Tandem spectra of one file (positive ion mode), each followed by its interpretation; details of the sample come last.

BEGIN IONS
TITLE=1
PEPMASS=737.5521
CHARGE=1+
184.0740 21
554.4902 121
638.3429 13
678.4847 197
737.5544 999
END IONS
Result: C40H79N2NaO6P+; most likely C40H79N2O6P as [M+Na]+. No structure assigned. (p = 0.99). Retention time: 342 s.
Peaks: 737.5544 C40H79N2NaO6P+ precursor; 678.4847 C37H70NNaO6P+ loss of C3H9N; 554.4902 C35H65NNaO2+

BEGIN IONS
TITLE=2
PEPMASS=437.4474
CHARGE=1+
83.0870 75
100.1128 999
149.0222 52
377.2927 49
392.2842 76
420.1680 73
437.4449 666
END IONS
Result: C28H57N2O+; most likely C28H56N2O as [M+H]+. No structure assigned. (p = 0.95). Retention time: 270 s.
Peaks: 437.4449 C28H57N2O+ precursor; 100.1128 C6H14N+

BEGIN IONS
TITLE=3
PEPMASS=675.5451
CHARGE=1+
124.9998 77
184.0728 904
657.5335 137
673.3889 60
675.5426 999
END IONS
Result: sphingomyelin; SM 32:1;O2; C37H75N2O6P; [M+H]+. Retention time: 304 s.
Peaks: 675.5426 C37H76N2O6P+ precursor; 657.5335 C37H74N2O5P+ loss of H2O; 184.0728 C5H15NO4P+; 124.9998 C2H6O4P+

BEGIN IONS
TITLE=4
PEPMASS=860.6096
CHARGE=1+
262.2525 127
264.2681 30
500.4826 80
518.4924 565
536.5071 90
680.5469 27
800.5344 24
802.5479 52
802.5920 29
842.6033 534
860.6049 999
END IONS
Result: C46H85NO13, [M+H]+: Hex2Cer 18:2;O2/16:0 or an isomer (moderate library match). Double-bond positions are not determined. Retention time: 319 s.
Peaks: 860.6049 C46H86NO13+ precursor; 842.6033 C46H84NO12+ loss of H2O; 680.5469 C40H74NO7+; 518.4924 C34H64NO2+; 500.4826 C34H62NO+; 264.2681 C18H34N+; 262.2525 C18H32N+

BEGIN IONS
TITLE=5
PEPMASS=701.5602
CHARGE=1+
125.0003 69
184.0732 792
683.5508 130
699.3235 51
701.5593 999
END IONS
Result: sphingomyelin; SM 34:2;O2; C39H77N2O6P; [M+H]+. Retention time: 315 s.
Peaks: 701.5593 C39H78N2O6P+ precursor; 683.5508 C39H76N2O5P+ loss of H2O; 184.0732 C5H15NO4P+; 125.0003 C2H6O4P+

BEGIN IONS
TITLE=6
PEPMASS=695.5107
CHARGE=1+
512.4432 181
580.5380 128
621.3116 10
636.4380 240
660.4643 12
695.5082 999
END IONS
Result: Lipid SM 32:2;O2 (C37H73N2O6P, [M+Na]+); chains and positions are not fixed. (p = 0.96). Retention time: 271 s.
Peaks: 695.5082 C37H73N2NaO6P+ precursor; 636.4380 C34H64NNaO6P+ loss of C3H9N; 512.4432 C32H59NNaO2+

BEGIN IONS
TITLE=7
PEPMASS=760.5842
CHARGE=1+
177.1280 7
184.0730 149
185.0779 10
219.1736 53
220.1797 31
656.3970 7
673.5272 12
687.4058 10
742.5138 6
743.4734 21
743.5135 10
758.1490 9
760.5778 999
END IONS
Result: Level 3: PC 34:1 | C42H82NO8P | [M+H]+. Retention time: 265 s.
Peaks: 760.5778 C42H83NO8P+ precursor; 219.1736 C15H23O+; 184.0730 C5H15NO4P+; 177.1280 C12H17O+

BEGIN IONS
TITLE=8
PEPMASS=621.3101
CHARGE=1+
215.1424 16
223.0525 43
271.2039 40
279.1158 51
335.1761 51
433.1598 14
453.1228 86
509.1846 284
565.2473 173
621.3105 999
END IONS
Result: C33H51O7P2+; most likely C33H50O7P2 as [M+H]+. No structure assigned. (p = 0.93). Retention time: 295 s.
Peaks: 621.3105 C33H51O7P2+ precursor; 565.2473 C29H43O7P2+ loss of C4H8; 509.1846 C25H35O7P2+; 453.1228 C21H27O7P2+; 279.1158 C15H20O3P+; 223.0525 C11H12O3P+; 215.1424 C15H19O+
Chance of each structure for C33H50O7P2 [M+H]+: CC(C)(C)c1ccc(OP2OCC3(CO2)COP(=O)(Oc2ccc(C(C)(C)C)cc2C(C)(C)C)OC3)c(C(C)(C)C)c1 0.30; CC(C)(C)c1ccc(OP2(=O)OCC3(CO2)COP(=O)(c2ccc(C(C)(C)C)cc2C(C)(C)C)OC3)c(C(C)(C)C)c1 (in silico) 0.04; other 0.66

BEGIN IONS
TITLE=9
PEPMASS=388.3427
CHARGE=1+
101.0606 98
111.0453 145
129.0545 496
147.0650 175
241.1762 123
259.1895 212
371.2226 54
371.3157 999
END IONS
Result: Composition C22H46NO4+; not identified further. (p = 1.00). Retention time: 249 s.
Peaks: 371.3157 C22H43O4+ loss of NH3; 259.1895 C14H27O4+; 147.0650 C6H11O4+; 129.0545 C6H9O3+; 101.0606 C5H9O2+

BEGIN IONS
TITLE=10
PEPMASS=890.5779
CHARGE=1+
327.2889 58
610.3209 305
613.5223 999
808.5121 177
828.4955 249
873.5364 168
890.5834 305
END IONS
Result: Fragments are those of a phosphatidylinositol. Mass fits PI 37:4, C46H81O13P, as [M+NH4]+. Retention time: 335 s.
Peaks: 890.5834 C46H85NO13P+ precursor; 808.5121 C44H75NO10P+ loss of C2H10O3; 613.5223 C40H69O4+; 327.2889 C20H39O3+

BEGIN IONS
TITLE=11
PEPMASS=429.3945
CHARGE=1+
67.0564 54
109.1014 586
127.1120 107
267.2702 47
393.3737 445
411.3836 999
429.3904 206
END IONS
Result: C26H53O4+; most likely C26H52O4 as [M+H]+. No structure assigned. (p = 1.00). Retention time: 272 s.
Peaks: 429.3904 C26H53O4+ precursor; 411.3836 C26H51O3+ loss of H2O; 393.3737 C26H49O2+ loss of 2 H2O; 267.2702 C18H35O+; 127.1120 C8H15O+; 109.1014 C8H13+

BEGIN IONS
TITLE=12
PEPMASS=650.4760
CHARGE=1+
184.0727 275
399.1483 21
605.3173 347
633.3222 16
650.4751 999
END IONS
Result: Lipid: PC 26:0 (C34H68NO8P, [M+H]+). Retention time: 271 s.
Peaks: 650.4751 C34H69NO8P+ precursor; 184.0727 C5H15NO4P+

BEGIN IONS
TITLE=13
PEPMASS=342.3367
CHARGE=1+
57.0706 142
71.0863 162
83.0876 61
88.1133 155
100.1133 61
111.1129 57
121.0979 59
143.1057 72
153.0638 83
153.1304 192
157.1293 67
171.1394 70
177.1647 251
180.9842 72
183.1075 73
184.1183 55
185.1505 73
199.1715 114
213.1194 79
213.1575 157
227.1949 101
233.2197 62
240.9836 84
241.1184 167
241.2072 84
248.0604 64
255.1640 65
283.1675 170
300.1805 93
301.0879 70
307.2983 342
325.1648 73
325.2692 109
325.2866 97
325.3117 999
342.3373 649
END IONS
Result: Composition C21H44NO2+; not identified further. (p = 0.97). Retention time: 241 s.
Peaks: 342.3373 C21H44NO2+ precursor; 325.3117 C21H41O2+ loss of NH3; 177.1647 C13H21+; 71.0863 C5H11+; 57.0706 C4H9+

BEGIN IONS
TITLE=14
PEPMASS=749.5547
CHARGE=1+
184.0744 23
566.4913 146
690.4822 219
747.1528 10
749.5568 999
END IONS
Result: C41H79N2NaO6P+; most likely C41H79N2O6P as [M+Na]+. No structure assigned. Class: Sphingolipids. (p = 0.99). Retention time: 333 s.
Peaks: 749.5568 C41H79N2NaO6P+ precursor; 690.4822 C38H70NNaO6P+ loss of C3H9N

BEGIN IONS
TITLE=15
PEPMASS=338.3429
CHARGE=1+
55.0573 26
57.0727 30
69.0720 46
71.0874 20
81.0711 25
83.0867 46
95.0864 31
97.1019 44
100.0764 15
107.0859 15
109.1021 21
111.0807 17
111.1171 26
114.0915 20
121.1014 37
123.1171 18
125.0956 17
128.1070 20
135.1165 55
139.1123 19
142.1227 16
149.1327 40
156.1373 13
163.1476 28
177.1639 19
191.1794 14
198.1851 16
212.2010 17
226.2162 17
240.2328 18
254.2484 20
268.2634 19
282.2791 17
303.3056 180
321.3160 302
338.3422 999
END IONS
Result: Composition C22H44NO+; not identified further. Class: Fatty Acyls. (p = 1.00). Retention time: 267 s.
Peaks: 338.3422 C22H44NO+ precursor; 321.3160 C22H41O+ loss of NH3; 303.3056 C22H39+ loss of H2O + NH3; 282.2791 C18H36NO+ loss of C4H8; 268.2634 C17H34NO+ loss of C5H10; 254.2484 C16H32NO+ loss of C6H12; 240.2328 C15H30NO+ loss of C7H14; 226.2162 C14H28NO+; 212.2010 C13H26NO+; 198.1851 C12H24NO+; 177.1639 C13H21+; 163.1476 C12H19+; 149.1327 C11H17+; 142.1227 C8H16NO+; 139.1123 C9H15O+; 135.1165 C10H15+; 128.1070 C7H14NO+; 125.0956 C8H13O+; 123.1171 C9H15+; 121.1014 C9H13+; 114.0915 C6H12NO+; 111.1171 C8H15+; 111.0807 C7H11O+; 109.1021 C8H13+; 107.0859 C8H11+; 100.0764 C5H10NO+; 97.1019 C7H13+; 95.0864 C7H11+; 83.0867 C6H11+

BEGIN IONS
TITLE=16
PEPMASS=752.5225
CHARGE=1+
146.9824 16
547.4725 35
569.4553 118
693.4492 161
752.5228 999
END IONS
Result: C40H76NNaO8P+; most likely C40H76NO8P as [M+Na]+. No structure assigned. (p = 0.98). Retention time: 337 s.
Peaks: 752.5228 C40H76NNaO8P+ precursor; 693.4492 C37H67NaO8P+ loss of C3H9N; 146.9824 C2H5NaO4P+

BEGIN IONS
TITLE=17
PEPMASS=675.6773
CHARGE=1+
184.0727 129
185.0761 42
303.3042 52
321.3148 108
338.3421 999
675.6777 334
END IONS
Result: Composition C44H87N2O2+; not identified further. (p = 0.98). Retention time: 268 s.
Peaks: 675.6777 C44H87N2O2+ precursor; 338.3421 C22H44NO+; 321.3148 C22H41O+; 303.3042 C22H39+

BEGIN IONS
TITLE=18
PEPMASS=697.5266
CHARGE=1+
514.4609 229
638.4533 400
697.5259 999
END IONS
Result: Lipid SM 32:1;O2 (C37H75N2O6P, [M+Na]+); chains and positions are not fixed. (p = 0.96). Retention time: 304 s.
Peaks: 697.5259 C37H75N2NaO6P+ precursor; 638.4533 C34H66NNaO6P+ loss of C3H9N

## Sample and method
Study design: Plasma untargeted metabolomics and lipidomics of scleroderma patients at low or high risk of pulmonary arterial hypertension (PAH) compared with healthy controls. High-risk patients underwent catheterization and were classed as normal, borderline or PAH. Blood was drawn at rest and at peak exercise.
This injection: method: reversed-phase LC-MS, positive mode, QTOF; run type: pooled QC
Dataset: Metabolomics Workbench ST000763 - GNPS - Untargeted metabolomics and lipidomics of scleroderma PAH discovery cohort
